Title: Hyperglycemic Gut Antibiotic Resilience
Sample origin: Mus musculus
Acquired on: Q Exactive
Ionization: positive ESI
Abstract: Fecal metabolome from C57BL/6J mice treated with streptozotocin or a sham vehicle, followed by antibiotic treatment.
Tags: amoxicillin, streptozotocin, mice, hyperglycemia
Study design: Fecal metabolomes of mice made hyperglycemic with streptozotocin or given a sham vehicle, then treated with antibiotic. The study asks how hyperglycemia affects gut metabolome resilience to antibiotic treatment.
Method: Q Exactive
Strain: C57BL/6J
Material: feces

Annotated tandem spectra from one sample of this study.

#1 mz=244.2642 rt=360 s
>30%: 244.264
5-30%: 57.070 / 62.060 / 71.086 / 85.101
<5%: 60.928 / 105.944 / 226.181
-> The ion is C15H34NO+. (p = 1.00).
Peak assignments: 244.264 precursor | 85.101 C6H13+ | 71.086 C5H11+ | 62.060 C2H8NO+ | 57.070 C4H9+

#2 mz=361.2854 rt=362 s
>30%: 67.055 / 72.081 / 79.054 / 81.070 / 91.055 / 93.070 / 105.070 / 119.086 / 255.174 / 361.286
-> Level 4: C22H37N2O2+.
Peak assignments: 361.286 precursor | 119.086 C9H11+ | 105.070 C8H9+ | 93.070 C7H9+ | 91.055 C7H7+ | 81.070 C6H9+ | 79.054 C6H7+ | 72.081 C4H10N+ | 67.055 C5H7+

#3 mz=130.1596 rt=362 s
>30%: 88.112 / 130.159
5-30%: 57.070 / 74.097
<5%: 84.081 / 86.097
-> The ion is C8H20N+. (p = 1.00).
Peak assignments: 130.159 precursor | 88.112 C5H14N+ | 74.097 C4H12N+ | 57.070 C4H9+

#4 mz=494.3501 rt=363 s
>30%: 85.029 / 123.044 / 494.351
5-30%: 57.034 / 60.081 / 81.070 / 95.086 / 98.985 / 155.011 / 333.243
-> CAR 21:4;O2, C28H47NO6, [M+H]+; acylcarnitine by its class-specific fragments.
Peak assignments: 494.351 precursor | 333.243 C21H33O3+ | 123.044 C7H7O2+ | 95.086 C7H11+ | 85.029 C4H5O2+ | 81.070 C6H9+ | 60.081 C3H10N+ | 57.034 C3H5O+

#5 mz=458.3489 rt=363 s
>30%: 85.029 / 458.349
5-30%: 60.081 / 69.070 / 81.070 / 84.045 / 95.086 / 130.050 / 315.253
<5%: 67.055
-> acylcarnitine; CAR 18:1;O2; C25H47NO6; [M+H]+.
Peak assignments: 458.349 precursor | 315.253 C18H35O4+ | 130.050 C5H8NO3+ | 95.086 C7H11+ | 85.029 C4H5O2+ | 84.045 C4H6NO+ | 81.070 C6H9+ | 69.070 C5H9+ | 67.055 C5H7+ | 60.081 C3H10N+

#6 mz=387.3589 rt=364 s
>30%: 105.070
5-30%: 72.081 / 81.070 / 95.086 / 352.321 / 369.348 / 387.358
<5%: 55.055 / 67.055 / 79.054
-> C22H47N2O3+; most likely C22H46N2O3 as [M+H]+. No structure assigned. (p = 0.93).
Peak assignments: 387.358 precursor | 369.348 C22H45N2O2+ | 352.321 C22H42NO2+ | 105.070 C8H9+ | 95.086 C7H11+ | 81.070 C6H9+ | 72.081 C4H10N+ | 55.055 C4H7+

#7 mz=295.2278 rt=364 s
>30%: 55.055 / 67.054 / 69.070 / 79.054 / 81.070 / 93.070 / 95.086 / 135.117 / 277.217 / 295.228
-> The ion is C18H31O3+. (p = 1.00).
Peak assignments: 295.228 precursor | 277.217 C18H29O2+ | 135.117 C10H15+ | 95.086 C7H11+ | 93.070 C7H9+ | 81.070 C6H9+ | 79.054 C6H7+ | 69.070 C5H9+ | 67.054 C5H7+ | 55.055 C4H7+

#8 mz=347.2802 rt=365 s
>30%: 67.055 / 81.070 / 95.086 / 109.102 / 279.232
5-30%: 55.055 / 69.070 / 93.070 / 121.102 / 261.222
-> C19H39O5+; most likely C19H38O5 as [M+H]+. No structure assigned. (p = 0.98).
Structure candidates for C19H38O5 [M+H]+, most likely first: 0.30 methyl (9S,12S,13S)-9,12,13-trihydroxyoctadecanoate, CCCCCC(O)C(O)CCC(O)CCCCCCCC(=O)OC | 0.05 methyl 9,10,13-trihydroxyoctadecanoate, CCCCCC(O)CCC(O)C(O)CCCCCCCC(=O)OC | 0.03 methyl 9,10,12-trihydroxyoctadecanoate, CCCCCCC(O)CC(O)C(O)CCCCCCCC(=O)OC | 0.03 CCCCCC(O)C(O)CC(O)CCCCCCCCC(=O)OC (in silico) | 0.59 other
Peak assignments: 279.232 C18H31O2+ | 261.222 C18H29O+ | 121.102 C9H13+ | 109.102 C8H13+ | 95.086 C7H11+ | 93.070 C7H9+ | 81.070 C6H9+ | 69.070 C5H9+ | 67.055 C5H7+ | 55.055 C4H7+
